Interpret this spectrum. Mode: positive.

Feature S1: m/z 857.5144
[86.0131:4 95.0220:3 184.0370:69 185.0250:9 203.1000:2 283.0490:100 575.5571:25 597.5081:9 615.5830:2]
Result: Lipid PI 34:2 (C43H79O13P, [M+Na]+); chains and positions are not fixed. This ion alone may not settle the call. RT 1378 s.
Annotated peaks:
184.0370 = C8H8O5+•
597.5081 = C36H69O6+

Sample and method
Species: Homo sapiens
Acquired on: Orbitrap Eclipse
Preparation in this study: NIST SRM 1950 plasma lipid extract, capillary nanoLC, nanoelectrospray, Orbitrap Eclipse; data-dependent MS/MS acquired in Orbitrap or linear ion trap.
Sample metadata: material: plasma (NIST SRM 1950 reference material); method: MS/MS in quadrupole linear ion trap
Project: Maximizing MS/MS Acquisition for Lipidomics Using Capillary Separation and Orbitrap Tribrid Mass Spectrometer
Keywords: lipidomics, nanoLC, tribrid instrument
